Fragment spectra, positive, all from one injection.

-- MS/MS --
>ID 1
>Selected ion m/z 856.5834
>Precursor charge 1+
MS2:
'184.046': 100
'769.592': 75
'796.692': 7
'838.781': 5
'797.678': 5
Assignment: No annotation. Elutes at 1037 s.

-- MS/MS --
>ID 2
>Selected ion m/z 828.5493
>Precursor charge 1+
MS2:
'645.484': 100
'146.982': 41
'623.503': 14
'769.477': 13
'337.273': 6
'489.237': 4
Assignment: Fragments: 769.477 C43H71NaO8P+, 146.982 C2H5NaO4P+. Likely formula C46H80NO8P ([M+Na]+, ion C46H80NNaO8P+). Likely class: Glycerophospholipids. Confidence 0.99. Elutes at 1047 s.

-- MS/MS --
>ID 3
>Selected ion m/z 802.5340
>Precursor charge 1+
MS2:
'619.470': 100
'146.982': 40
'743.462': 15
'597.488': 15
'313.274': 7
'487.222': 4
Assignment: Likely formula C44H78NO8P ([M+Na]+, ion C44H78NNaO8P+). Likely class: Glycerophospholipids. Confidence 0.99. Elutes at 1055 s.

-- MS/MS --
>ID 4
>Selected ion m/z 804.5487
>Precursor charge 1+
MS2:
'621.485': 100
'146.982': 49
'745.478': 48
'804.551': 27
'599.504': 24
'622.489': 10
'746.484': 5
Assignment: Main product ions: 745.478 C41H71NaO8P+, 599.504 C39H67O4+, 146.982 C2H5NaO4P+. Likely formula C44H80NO8P ([M+Na]+, ion C44H80NNaO8P+). Likely class: Glycerophospholipids. Confidence 0.94. Elutes at 1058 s.

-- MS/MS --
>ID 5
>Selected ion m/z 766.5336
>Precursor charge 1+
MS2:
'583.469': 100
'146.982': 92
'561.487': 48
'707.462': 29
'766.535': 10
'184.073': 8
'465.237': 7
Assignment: Likely formula C41H78NO8P ([M+Na]+, ion C41H78NNaO8P+). Likely class: Glycerophospholipids. Confidence 0.99. Elutes at 1080 s.

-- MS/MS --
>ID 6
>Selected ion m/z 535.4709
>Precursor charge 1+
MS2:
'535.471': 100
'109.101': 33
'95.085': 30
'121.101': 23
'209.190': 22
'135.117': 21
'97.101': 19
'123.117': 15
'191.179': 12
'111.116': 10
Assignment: Ion formula C34H63O4+; adduct and structure open. Likely class: Glycerolipids. Confidence 0.95. Elutes at 1084 s.

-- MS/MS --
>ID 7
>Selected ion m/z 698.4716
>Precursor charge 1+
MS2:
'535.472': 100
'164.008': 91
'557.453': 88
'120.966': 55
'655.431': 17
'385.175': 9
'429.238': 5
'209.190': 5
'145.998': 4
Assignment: Fragments: 535.472 C34H63O4+, 164.008 C2H8NNaO4P+. Likely formula C36H70NO8P ([M+Na]+, ion C36H70NNaO8P+). Likely class: Glycerophospholipids. Confidence 0.99. Elutes at 1089 s.

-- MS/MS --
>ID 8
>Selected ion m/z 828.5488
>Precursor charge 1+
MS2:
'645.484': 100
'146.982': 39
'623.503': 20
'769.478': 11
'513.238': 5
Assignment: Peaks explained: 769.478 C43H71NaO8P+, 513.238 C27H39NaO6P+, 146.982 C2H5NaO4P+. Likely formula C46H80NO8P ([M+Na]+, ion C46H80NNaO8P+). Likely class: Glycerophospholipids. Confidence 0.98. Elutes at 1102 s.

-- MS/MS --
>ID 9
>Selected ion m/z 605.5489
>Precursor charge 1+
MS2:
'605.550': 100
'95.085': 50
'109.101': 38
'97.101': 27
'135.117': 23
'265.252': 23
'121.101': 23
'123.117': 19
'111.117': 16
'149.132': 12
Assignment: Likely formula C39H74O5 ([M+H-H2O]+, ion C39H73O4+). Likely class: Glycerolipids. Confidence 0.95. Elutes at 1118 s.

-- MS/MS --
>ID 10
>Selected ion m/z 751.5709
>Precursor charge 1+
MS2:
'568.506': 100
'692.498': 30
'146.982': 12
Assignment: Fragments: 692.498 C38H72NNaO6P+, 146.982 C2H5NaO4P+. [M+Na]+ of SM 36:2;O2, C41H81N2O6P. Confidence 1.00. Elutes at 1120 s.

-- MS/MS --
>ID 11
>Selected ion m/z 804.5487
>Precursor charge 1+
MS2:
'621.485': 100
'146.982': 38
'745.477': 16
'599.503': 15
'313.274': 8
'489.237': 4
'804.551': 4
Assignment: Fragments: 745.477 C41H71NaO8P+, 599.503 C39H67O4+, 146.982 C2H5NaO4P+. Likely formula C44H80NO8P ([M+Na]+, ion C44H80NNaO8P+). Likely class: Glycerophospholipids. Confidence 0.95. Elutes at 1131 s.

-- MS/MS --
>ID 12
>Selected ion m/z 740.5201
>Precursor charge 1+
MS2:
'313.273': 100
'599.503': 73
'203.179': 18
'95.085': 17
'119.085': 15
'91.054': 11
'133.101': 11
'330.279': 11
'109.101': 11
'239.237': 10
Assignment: Fragments: 599.503 C39H67O4+, 313.273 C19H37O3+. phosphatidylethanolamine; PE 36:4; C41H74NO8P; [M+H]+. Only the total of carbons and double bonds is known. Elutes at 1156 s.

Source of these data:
Species: Homo sapiens
MS platform: LTQ Velos ETD
Material: blood plasma
Clinical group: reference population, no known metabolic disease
Method: LC-MS/MS lipidomics positive mode
Project: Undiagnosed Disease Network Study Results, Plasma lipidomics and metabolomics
